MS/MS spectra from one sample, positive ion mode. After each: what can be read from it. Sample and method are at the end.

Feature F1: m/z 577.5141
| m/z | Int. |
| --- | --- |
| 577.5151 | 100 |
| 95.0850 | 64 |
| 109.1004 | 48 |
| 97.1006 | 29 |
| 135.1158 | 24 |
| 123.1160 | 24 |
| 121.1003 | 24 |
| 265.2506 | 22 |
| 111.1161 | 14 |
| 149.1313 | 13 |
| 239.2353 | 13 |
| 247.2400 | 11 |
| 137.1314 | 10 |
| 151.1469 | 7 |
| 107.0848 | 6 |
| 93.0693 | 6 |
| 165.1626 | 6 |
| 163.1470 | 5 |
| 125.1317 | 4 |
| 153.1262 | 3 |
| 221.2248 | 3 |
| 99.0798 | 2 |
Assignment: Ion formula C37H69O4+; adduct and structure open. RT = 69.0 min.
Peaks:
- 577.5151 C37H69O4+ precursor
- 265.2506 C18H33O+
- 247.2400 C18H31+
- 239.2353 C16H31O+
- 221.2248 C16H29+
- 165.1626 C12H21+
- 163.1470 C12H19+
- 153.1262 C10H17O+
- 151.1469 C11H19+
- 149.1313 C11H17+
- 137.1314 C10H17+
- 135.1158 C10H15+
- 125.1317 C9H17+
- 123.1160 C9H15+
- 121.1003 C9H13+
- 111.1161 C8H15+
- 109.1004 C8H13+
- 107.0848 C8H11+
- 97.1006 C7H13+
- 95.0850 C7H11+
- 93.0693 C7H9+

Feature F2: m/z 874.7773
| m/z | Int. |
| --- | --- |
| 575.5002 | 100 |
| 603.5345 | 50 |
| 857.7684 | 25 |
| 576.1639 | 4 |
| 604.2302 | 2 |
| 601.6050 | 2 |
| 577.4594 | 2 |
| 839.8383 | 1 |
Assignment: Ion C55H104NO6+, likely [M+NH4]+ of C55H100O6; structure open. RT = 67.3 min.
Peaks:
- 575.5002 C37H67O4+

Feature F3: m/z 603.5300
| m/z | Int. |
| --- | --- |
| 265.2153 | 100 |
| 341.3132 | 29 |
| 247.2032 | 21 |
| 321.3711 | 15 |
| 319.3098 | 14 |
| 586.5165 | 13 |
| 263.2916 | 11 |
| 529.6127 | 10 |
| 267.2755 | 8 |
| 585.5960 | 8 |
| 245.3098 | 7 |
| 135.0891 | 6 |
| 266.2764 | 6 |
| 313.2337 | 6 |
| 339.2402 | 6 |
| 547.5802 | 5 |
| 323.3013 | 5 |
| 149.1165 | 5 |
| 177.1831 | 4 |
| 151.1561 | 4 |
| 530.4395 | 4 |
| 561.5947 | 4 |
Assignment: Ion formula C39H71O4+; adduct and structure open. RT = 84.2 min.
Peaks:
- 313.2337 C18H33O4+
- 265.2153 C17H29O2+
- 247.2032 C17H27O+
- 149.1165 C7H17O3+

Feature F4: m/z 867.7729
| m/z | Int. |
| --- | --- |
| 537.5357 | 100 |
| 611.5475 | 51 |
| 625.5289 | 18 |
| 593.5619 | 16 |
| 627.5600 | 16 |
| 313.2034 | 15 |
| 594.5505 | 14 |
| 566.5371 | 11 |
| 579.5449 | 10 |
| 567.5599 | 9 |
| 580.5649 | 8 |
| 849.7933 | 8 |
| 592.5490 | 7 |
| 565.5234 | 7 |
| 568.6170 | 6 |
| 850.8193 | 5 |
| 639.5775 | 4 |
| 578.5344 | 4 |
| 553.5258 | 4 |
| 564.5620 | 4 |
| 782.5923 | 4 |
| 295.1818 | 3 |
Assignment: Ion formula C57H103O5+; adduct and structure open. Class: Glycerolipids. RT = 69.8 min.
Peaks:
- 593.5619 C42H73O+
- 579.5449 C41H71O+
- 566.5371 C40H70O+•
- 537.5357 C39H69+

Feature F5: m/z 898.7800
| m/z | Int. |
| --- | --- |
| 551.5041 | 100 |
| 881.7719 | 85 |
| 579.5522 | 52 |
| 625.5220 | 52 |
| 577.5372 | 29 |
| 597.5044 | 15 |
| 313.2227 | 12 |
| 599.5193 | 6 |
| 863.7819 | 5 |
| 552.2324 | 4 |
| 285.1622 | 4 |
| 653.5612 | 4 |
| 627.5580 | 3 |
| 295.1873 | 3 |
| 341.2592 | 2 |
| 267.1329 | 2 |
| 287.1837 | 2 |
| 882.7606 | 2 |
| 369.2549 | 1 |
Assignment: Ion formula C57H104NO6+; adduct and structure open. Class: Glycerolipids. RT = 68.0 min.
Peaks:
- 599.5193 C36H71O6+
- 597.5044 C36H69O6+
- 551.5041 C38H65NO+•
- 285.1622 C22H21+

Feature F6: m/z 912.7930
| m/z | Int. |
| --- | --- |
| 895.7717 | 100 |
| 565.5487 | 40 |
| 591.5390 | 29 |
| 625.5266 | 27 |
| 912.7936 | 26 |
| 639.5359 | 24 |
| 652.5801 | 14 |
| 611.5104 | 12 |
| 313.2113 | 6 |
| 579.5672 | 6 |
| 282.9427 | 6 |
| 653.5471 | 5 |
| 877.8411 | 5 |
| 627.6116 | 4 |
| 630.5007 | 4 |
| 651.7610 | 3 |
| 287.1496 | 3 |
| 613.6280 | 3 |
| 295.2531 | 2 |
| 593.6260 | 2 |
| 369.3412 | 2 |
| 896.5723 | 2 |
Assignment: Ion formula C58H106NO6+; adduct and structure open. Class: Glycerolipids. RT = 68.4 min.
Peaks:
- 912.7936 C58H106NO6+ precursor
- 895.7717 C58H103O6+
- 653.5471 C43H73O4+
- 652.5801 C40H78NO5+
- 579.5672 C38H75O3+

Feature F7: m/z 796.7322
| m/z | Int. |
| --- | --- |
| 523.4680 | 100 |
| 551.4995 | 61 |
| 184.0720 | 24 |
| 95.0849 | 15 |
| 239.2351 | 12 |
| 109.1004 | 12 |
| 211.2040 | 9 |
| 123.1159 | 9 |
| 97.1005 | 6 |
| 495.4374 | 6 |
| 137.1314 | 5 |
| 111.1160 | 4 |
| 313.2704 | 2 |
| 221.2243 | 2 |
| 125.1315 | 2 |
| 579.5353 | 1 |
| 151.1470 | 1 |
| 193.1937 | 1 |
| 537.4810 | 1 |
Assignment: Lipid: TG 46:0 (C49H94O6, [M+NH4]+). Only the total of carbons and double bonds is known. RT = 67.9 min.
Peaks:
- 551.4995 C35H67O4+
- 523.4680 C33H63O4+
- 495.4374 C31H59O4+
- 239.2351 C16H31O+
- 211.2040 C14H27O+
- 137.1314 C10H17+
- 123.1159 C9H15+
- 109.1004 C8H13+
- 97.1005 C7H13+
- 95.0849 C7H11+

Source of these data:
Organism: Homo sapiens
Mass spectrometer: LTQ Orbitrap Velos
Preparation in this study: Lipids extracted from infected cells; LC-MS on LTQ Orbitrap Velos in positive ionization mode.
Dose: MOI 5
Method: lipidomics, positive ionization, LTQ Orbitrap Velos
Strain: 2B4
Time: 0 h post-infection
Material: cells
Treatment: mock infection
Title: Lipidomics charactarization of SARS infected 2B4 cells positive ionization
